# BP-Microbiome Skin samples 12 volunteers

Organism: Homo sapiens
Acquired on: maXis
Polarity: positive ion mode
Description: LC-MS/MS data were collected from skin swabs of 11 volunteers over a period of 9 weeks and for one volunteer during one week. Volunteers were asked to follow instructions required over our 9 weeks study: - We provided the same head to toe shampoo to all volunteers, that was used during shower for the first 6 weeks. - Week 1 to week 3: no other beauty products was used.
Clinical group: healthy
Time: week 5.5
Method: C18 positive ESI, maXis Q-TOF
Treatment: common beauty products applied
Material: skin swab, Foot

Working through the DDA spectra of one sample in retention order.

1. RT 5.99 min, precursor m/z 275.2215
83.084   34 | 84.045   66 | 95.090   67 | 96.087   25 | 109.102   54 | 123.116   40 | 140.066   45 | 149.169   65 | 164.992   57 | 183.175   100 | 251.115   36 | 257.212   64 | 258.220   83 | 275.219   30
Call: Lipid MG 12:0 (C15H30O4, [M+H]+); chains and positions are not fixed. Confidence 0.95.
Assigned peaks: 83.084: C6H11+; 109.102: C8H13+; 123.116: C9H15+; 183.175: C12H23O+ (loss of C3H8O3); 257.212: C15H29O3+ (loss of H2O); 275.219: C15H31O4+ precursor

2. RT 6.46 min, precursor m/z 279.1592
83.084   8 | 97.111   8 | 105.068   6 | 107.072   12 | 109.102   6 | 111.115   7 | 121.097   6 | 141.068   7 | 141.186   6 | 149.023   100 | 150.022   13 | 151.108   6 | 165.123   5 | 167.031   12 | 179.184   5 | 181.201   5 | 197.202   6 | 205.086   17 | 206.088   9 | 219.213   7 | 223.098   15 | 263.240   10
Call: Ion C16H23O4+, likely [M+H]+ of C16H22O4; structure open. Confidence 0.94.
Assigned peaks: 83.084: C6H11+; 109.102: C8H13+; 149.023: C8H5O3+; 205.086: C12H13O3+ (loss of C4H10O); 223.098: C12H15O4+ (loss of C4H8)
Candidates for C16H22O4 [M+H]+, with the chance of each: Dibutyl phthalate, CCCCOC(=O)c1ccccc1C(=O)OCCCC (18%); Diisobutyl phthalate, CC(C)COC(=O)c1ccccc1C(=O)OCC(C)C (4%); Dibutyl terephthalate, CCCCOC(=O)c1ccc(C(=O)OCCCC)cc1 (4%); something else (74%)

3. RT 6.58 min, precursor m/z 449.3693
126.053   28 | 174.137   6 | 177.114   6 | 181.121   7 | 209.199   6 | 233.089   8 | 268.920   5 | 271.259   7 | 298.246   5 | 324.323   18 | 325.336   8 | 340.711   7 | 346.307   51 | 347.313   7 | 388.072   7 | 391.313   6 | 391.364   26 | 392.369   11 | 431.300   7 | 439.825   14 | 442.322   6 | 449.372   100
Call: The ion is C25H50N2NaO3+. This ion alone may not settle the call. Confidence 0.91.
Assigned peaks: 126.053: C4H9NNaO2+; 324.323: C21H42NO+; 346.307: C21H41NNaO+; 391.364: C23H48N2NaO+ (loss of C2H2O2); 449.372: C25H50N2NaO3+ precursor

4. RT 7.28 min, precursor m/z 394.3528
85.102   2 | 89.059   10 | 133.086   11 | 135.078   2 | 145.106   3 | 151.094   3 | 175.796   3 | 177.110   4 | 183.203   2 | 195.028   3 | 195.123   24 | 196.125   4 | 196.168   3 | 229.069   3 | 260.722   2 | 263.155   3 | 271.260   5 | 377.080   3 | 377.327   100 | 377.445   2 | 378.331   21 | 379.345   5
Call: Ion C21H48NO5+, likely [M+NH4]+ of C21H44O5; structure open. Likely class: Organooxygen compounds. Confidence 0.95.
Assigned peaks: 195.123: C8H19O5+; 377.327: C21H45O5+ (loss of NH3)
Candidates for C21H44O5 [M+NH4]+, with the chance of each: 2-[2-[2-(2-tridecoxyethoxy)ethoxy]ethoxy]ethanol, CCCCCCCCCCCCCOCCOCCOCCOCCO (24%); 2-[2-[2-[2-(11-methyldodecoxy)ethoxy]ethoxy]ethoxy]ethanol, CC(C)CCCCCCCCCCOCCOCCOCCOCCO (10%); CCCCCCCCCC(C)CCOCCOCCOCCOCCO (in silico) (3%); something else (63%)

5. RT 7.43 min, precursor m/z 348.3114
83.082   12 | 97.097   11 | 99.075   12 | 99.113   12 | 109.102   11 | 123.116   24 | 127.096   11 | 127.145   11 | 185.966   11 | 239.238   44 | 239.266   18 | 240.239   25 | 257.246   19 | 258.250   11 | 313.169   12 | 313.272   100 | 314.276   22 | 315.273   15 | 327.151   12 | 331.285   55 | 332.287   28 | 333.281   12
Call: The ion is C19H42NO4+. Confidence 0.99.
Assigned peaks: 109.102: C8H13+; 123.116: C9H15+; 239.238: C16H31O+; 257.246: C16H33O2+ (loss of C3H9NO2); 313.272: C19H37O3+ (loss of H2O + NH3); 331.285: C19H39O4+ (loss of NH3)
